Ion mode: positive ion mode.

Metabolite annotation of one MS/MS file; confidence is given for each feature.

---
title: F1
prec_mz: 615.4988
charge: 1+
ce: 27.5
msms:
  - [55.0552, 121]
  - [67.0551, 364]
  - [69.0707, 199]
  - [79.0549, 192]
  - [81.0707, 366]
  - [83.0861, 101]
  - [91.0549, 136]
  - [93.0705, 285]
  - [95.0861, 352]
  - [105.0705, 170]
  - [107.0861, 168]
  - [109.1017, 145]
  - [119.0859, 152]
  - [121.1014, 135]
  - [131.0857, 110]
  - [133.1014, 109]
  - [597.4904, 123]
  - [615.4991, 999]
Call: C39H67O5+; most likely C39H66O5 as [M+H]+. No structure assigned. Likely class: Glycerolipids. Confidence 0.96.

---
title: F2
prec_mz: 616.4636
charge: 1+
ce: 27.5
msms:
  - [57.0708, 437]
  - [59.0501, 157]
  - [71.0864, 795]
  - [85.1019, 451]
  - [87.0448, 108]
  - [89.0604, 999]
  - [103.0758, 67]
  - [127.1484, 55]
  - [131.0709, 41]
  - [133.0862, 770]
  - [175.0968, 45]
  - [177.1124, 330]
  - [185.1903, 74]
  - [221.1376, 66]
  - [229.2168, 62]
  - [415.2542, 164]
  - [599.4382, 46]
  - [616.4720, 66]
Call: C30H66NO11+; most likely C30H62O11 as [M+NH4]+. No structure assigned. Likely class: Organooxygen compounds. Confidence 0.96.
Chance of each structure for C30H62O11 [M+NH4]+: 0.46 CCCCCCCCCCOCCOCCOCCOCCOCCOCCOCCOCCOCCOCCO | 0.54 none of these

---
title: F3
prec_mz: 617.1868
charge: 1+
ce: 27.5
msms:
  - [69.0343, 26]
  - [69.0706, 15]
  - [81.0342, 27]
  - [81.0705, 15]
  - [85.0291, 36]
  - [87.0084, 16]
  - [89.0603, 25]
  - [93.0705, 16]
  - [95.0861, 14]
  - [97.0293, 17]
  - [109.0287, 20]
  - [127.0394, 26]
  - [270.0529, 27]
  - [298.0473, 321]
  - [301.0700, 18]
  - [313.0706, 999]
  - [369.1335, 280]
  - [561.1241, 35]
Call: C30H33O14+; most likely C30H32O14 as [M+H]+. No structure assigned. Confidence 0.93.

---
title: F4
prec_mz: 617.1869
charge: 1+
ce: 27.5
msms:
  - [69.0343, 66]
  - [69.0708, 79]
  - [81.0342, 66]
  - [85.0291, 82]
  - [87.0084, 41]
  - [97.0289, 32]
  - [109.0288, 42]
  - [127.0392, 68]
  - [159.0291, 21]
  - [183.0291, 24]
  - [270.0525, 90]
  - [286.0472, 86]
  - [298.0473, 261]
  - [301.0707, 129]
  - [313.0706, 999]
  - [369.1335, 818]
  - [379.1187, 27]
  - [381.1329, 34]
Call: C30H33O14+; most likely C30H32O14 as [M+H]+. No structure assigned. Confidence 0.91.

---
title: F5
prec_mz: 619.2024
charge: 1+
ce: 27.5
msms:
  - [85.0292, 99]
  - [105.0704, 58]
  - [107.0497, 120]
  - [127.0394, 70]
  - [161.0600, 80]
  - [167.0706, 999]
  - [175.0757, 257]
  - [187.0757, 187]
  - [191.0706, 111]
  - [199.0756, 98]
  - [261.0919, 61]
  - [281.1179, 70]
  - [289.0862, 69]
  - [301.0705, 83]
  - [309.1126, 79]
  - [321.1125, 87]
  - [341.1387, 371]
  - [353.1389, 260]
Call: Composition C30H35O14+; not identified further. Likely class: 2-arylbenzofuran flavonoids. Confidence 0.98.

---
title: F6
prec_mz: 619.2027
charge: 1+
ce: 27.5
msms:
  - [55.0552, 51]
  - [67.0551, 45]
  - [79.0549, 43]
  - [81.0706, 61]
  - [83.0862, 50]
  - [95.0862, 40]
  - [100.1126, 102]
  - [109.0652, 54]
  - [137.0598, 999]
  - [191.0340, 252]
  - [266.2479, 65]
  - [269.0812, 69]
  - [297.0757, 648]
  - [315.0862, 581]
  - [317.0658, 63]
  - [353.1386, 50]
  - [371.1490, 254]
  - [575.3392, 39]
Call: C30H35O14+; most likely C30H34O14 as [M+H]+. No structure assigned. Confidence 0.92.

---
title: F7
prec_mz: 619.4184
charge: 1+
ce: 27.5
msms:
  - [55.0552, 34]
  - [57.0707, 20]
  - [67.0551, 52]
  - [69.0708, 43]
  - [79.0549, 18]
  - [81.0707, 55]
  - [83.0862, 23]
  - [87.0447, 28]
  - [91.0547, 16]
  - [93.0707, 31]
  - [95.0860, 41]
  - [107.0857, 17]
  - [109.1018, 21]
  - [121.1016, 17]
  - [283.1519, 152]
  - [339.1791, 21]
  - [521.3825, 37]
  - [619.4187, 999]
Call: C34H60NaO8+; most likely C34H60O8 as [M+Na]+. No structure assigned. Confidence 0.91.

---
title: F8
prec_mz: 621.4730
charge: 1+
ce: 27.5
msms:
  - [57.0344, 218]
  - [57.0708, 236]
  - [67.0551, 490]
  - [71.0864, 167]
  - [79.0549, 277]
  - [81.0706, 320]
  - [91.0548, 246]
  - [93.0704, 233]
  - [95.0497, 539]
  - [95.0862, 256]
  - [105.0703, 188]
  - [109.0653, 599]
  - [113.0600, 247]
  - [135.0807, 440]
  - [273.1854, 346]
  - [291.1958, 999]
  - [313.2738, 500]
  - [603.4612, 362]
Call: Composition C37H65O7+; not identified further. Confidence 0.93.

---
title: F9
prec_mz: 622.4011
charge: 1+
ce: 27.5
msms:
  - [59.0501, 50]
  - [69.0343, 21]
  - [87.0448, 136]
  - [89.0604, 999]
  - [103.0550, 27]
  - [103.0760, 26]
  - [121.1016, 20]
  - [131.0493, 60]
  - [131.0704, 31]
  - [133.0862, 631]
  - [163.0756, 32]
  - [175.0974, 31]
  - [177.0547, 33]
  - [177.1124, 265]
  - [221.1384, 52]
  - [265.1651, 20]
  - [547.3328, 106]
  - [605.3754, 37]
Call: C27H60NO14+; most likely C27H56O14 as [M+NH4]+. No structure assigned. Likely class: Organooxygen compounds. Confidence 0.93.
Chance of each structure for C27H56O14 [M+NH4]+: 0.30 COCCOCCOCCOCCOCCOCCOCCOCCOCCOCCOCCOCCOCCO | 0.04 CC(O)COCCOCCOCCOCCOCCOCCOCCOCCOCCOCCOCCOCCO (in silico) | 0.66 none of these

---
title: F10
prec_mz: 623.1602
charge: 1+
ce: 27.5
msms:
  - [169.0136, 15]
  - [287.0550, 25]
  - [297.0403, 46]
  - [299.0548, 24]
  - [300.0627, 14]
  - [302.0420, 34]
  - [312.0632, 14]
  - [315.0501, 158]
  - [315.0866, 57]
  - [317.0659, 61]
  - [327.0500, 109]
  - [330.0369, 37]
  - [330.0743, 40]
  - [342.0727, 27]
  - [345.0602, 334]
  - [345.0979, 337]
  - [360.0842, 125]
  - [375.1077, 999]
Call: C28H31O16+; most likely C28H30O16 as [M+H]+. No structure assigned. Confidence 0.97.

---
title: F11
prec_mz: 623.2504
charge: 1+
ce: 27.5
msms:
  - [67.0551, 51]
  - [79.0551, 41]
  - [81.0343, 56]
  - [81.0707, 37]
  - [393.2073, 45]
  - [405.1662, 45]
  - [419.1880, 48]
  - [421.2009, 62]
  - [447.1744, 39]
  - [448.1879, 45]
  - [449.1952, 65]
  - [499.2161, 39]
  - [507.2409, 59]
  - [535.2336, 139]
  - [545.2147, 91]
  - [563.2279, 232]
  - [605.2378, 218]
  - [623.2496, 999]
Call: Formula C32H38ClF3N2O5 ([M+H]+), rings plus double bonds: 13. No structure assigned.

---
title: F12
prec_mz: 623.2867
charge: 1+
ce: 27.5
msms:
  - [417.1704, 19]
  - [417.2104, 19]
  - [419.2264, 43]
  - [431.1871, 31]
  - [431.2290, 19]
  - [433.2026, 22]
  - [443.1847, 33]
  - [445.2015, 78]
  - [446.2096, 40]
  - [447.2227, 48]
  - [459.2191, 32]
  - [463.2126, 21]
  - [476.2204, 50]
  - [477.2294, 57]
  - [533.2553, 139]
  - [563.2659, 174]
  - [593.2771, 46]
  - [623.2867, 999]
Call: C36H39N4O6+; most likely C36H38N4O6 as [M+H]+. No structure assigned. Likely class: Tetrapyrroles and derivatives. Confidence 0.93.

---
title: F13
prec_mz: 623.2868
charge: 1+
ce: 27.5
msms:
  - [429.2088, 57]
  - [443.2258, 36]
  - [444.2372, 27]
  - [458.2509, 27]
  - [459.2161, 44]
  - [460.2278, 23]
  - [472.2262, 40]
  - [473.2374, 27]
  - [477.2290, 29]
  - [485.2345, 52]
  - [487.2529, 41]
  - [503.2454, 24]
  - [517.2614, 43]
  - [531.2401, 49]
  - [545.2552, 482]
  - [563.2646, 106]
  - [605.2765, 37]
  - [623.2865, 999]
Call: C36H39N4O6+; most likely C36H38N4O6 as [M+H]+. No structure assigned. Likely class: Tetrapyrroles and derivatives. Confidence 0.96.
Chance of each structure for C36H38N4O6 [M+H]+: 0.10 C=Cc1c(C)c2cc3nc(cc4nc(cc5[nH]c(cc1[nH]2)c(C)c5CCC(=O)O)C(CCC(=O)O)=C4C)C(C)=C3C(C)OC(C)=O | 0.05 C=Cc1c(C)c2cc3nc(cc4nc(cc5[nH]c(cc1[nH]2)c(C)c5C(C)OC(C)=O)C(C)=C4CCC(=O)O)C(CCC(=O)O)=C3C | 0.85 none of these

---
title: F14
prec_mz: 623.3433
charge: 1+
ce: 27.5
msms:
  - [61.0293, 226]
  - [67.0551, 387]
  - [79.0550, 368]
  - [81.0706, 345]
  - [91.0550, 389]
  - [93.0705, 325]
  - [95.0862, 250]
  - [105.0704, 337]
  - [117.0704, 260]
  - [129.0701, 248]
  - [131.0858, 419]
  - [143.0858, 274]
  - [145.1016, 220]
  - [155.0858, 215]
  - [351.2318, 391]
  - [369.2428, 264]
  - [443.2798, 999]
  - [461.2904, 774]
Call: Composition C33H51O11+; not identified further. Confidence 0.99.

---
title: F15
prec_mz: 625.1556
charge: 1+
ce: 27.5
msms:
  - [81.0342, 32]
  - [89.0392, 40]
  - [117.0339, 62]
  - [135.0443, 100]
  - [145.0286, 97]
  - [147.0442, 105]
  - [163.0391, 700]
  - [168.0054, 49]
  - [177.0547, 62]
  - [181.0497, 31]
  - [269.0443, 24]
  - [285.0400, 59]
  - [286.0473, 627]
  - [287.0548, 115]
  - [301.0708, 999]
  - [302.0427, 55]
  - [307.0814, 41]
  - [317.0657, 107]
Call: Composition C31H29O14+; not identified further. Likely class: Flavonoids. Confidence 1.00.

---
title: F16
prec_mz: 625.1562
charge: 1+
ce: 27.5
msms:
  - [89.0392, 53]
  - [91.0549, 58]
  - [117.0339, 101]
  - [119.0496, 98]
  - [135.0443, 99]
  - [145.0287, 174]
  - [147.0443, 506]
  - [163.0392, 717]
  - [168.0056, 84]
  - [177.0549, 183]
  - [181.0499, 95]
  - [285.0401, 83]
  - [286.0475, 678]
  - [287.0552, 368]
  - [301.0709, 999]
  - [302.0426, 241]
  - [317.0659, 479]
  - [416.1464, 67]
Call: C31H29O14+; most likely C31H28O14 as [M+H]+. No structure assigned. Likely class: Flavonoids. Confidence 1.00.

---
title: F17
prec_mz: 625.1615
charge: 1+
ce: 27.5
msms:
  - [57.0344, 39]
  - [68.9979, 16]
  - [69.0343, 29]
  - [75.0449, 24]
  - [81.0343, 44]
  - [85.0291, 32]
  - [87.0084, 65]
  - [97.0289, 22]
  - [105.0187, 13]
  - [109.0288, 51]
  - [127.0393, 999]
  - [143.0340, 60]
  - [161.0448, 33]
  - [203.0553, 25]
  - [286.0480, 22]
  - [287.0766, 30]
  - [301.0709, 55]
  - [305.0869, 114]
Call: Best ion formula, uncertain: C24H33O19+. Confidence 0.81.

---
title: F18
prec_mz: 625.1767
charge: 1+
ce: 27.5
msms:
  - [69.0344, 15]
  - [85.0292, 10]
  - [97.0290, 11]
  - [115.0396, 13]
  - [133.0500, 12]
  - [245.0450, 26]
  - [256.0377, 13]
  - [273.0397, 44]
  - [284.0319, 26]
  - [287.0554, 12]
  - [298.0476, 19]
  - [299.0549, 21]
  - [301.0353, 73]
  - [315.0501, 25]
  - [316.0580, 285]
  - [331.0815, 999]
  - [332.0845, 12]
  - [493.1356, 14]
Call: Composition C28H33O16+; not identified further. Confidence 1.00.

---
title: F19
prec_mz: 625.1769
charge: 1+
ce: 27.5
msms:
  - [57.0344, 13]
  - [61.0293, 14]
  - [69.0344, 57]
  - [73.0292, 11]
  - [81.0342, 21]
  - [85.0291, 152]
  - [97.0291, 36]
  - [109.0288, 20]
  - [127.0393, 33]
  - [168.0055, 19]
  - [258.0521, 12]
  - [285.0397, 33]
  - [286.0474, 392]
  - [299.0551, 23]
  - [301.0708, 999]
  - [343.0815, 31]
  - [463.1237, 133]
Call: Composition C28H33O16+; not identified further. Confidence 1.00.

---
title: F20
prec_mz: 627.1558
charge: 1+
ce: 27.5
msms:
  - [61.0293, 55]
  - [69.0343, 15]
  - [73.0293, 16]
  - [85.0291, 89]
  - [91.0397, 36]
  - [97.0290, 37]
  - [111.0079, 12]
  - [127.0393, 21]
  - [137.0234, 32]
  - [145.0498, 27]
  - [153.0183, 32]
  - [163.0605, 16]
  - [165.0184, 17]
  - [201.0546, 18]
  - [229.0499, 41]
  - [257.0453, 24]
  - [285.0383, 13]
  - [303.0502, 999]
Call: [M+H]+ of C27H30O17: Quercetin 3-O-sophoroside, O=c1c(OC2OC(CO)C(O)C(O)C2OC2OC(CO)C(O)C(O)C2O)c(-c2ccc(O)c(O)c2)oc2cc(O)cc(O)c12, or an isomer much like it. Likely class: Flavonoids. Confidence 0.95.
Chance of each structure for C27H30O17 [M+H]+: 0.24 q-Gal-glu, O=c1c(OC2OC(CO)C(O)C(O)C2O)c(-c2ccc(O)c(O)c2)oc2cc(OC3OC(CO)C(O)C(O)C3O)cc(O)c12 | 0.07 Quercetin 3-gentiobioside, O=c1c(OC2OC(COC3OC(CO)C(O)C(O)C3O)C(O)C(O)C2O)c(-c2ccc(O)c(O)c2)oc2cc(O)cc(O)c12 | 0.07 Quercetin 3-O-sophoroside, O=c1c(OC2OC(CO)C(O)C(O)C2OC2OC(CO)C(O)C(O)C2O)c(-c2ccc(O)c(O)c2)oc2cc(O)cc(O)c12 | 0.04 Quercetin-3,4'-O-di-beta-glucoside, O=c1c(OC2OC(CO)C(O)C(O)C2O)c(-c2ccc(OC3OC(CO)C(O)C(O)C3O)c(O)c2)oc2cc(O)cc(O)c12 | 0.04 Quercetin 3-beta-laminaribioside, O=c1c(OC2OC(CO)C(O)C(OC3OC(CO)C(O)C(O)C3O)C2O)c(-c2ccc(O)c(O)c2)oc2cc(O)cc(O)c12 | 0.54 none of these

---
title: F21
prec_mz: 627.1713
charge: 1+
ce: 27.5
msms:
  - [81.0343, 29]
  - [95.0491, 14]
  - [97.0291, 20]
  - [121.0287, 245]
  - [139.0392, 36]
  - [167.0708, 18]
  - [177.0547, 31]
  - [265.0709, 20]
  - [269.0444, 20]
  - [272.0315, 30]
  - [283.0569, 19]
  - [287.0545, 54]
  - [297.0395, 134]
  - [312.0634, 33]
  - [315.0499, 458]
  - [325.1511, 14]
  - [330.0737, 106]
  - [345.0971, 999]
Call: C31H31O14+; most likely C31H30O14 as [M+H]+. No structure assigned. Confidence 0.99.
Chance of each structure for C31H30O14 [M+H]+: 0.13 COc1ccc(-c2coc3cc(OC4OC(COC(=O)c5ccc(O)cc5)C(O)C(O)C4O)c(OC)c(O)c3c2=O)cc1OC (in silico) | 0.87 none of these

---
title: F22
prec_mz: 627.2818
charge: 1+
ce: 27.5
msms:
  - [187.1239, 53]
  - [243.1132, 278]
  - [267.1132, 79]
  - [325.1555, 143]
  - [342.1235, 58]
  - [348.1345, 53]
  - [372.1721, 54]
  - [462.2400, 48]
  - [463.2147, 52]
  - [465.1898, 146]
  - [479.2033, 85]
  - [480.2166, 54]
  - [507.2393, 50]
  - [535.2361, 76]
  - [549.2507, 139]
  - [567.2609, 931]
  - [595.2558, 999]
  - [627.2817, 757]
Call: C35H39N4O7+; most likely C35H38N4O7 as [M+H]+. No structure assigned. Likely class: Tetrapyrroles and derivatives. Confidence 0.98.
Chance of each structure for C35H38N4O7 [M+H]+: 0.11 C=CC1=C(C)C(=CC2=NC(=C3c4[nH]c(Cc5[nH]c(C=O)c(C)c5CC)c(C)c4C(=O)C3C(=O)OC)C(CCC(=O)O)C2C)NC1=O | 0.89 none of these

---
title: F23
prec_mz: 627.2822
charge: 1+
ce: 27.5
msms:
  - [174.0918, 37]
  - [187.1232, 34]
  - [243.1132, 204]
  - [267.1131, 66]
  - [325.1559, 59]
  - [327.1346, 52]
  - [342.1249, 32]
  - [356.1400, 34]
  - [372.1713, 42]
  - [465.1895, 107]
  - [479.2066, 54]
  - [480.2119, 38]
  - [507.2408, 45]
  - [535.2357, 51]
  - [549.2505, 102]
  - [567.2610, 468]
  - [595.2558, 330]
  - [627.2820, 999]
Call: C35H39N4O7+; most likely C35H38N4O7 as [M+H]+. No structure assigned. Likely class: Tetrapyrroles and derivatives. Confidence 0.98.
Chance of each structure for C35H38N4O7 [M+H]+: 0.11 C=CC1=C(C)C(=CC2=NC(=C3c4[nH]c(Cc5[nH]c(C=O)c(C)c5CC)c(C)c4C(=O)C3C(=O)OC)C(CCC(=O)O)C2C)NC1=O | 0.89 none of these

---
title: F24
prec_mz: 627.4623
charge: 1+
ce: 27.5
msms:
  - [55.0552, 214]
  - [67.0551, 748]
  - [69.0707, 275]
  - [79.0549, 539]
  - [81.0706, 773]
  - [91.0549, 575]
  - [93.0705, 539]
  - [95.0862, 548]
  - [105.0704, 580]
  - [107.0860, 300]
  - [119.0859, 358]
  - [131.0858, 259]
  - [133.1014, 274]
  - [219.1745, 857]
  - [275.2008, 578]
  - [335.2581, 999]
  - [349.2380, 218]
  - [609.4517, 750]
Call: Best ion formula, uncertain: C39H63O6+. Confidence 0.76.

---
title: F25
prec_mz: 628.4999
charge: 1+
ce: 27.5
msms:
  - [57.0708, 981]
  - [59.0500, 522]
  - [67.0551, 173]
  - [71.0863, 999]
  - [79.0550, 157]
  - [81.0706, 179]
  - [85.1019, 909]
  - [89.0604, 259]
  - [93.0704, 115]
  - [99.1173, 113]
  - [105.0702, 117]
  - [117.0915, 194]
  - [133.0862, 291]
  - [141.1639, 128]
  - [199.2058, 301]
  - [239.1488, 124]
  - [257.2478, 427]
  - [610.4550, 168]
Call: C32H70NO10+; most likely C32H66O10 as [M+NH4]+. No structure assigned. Likely class: Organooxygen compounds. Confidence 0.91.
Chance of each structure for C32H66O10 [M+NH4]+: 0.17 CCCCCCCCCCOCC(C)OCC(C)OCC(C)OCC(C)OCCOCCOCCOCCOCCO (in silico) | 0.83 none of these

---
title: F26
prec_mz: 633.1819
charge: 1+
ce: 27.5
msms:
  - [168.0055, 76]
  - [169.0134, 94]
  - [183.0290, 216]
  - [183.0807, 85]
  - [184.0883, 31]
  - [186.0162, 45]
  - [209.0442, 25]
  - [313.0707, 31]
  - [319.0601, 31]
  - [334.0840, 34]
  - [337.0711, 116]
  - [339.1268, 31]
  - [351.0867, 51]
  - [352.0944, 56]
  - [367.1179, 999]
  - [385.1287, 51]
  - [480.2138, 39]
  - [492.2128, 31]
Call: C30H33O15+; most likely C30H32O15 as [M+H]+. No structure assigned. Confidence 0.92.

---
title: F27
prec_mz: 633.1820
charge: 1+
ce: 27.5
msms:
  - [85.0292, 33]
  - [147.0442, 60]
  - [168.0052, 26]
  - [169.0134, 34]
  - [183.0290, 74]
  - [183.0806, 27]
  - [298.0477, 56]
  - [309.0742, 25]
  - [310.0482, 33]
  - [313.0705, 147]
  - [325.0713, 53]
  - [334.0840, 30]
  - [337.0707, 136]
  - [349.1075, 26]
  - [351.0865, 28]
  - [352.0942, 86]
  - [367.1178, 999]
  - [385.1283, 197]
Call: C30H33O15+; most likely C30H32O15 as [M+H]+. No structure assigned. Confidence 0.94.

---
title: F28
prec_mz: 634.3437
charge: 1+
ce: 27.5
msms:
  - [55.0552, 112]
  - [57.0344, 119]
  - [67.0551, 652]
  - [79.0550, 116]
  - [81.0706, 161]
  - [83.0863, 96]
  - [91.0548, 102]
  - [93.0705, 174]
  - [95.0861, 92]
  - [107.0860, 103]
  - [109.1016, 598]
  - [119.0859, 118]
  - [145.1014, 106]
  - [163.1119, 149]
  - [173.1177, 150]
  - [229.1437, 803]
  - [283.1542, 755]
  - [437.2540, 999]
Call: C30H52NO13+; most likely C30H48O13 as [M+NH4]+. No structure assigned. Confidence 0.99.

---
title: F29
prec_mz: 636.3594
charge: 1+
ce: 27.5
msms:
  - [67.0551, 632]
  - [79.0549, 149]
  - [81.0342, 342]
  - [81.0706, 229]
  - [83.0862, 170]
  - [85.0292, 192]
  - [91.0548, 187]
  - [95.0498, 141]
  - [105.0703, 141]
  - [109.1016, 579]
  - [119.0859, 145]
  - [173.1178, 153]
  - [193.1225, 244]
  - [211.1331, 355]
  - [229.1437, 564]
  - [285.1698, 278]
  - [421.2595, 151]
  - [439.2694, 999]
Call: C30H54NO13+; most likely C30H50O13 as [M+NH4]+. No structure assigned. Confidence 0.99.
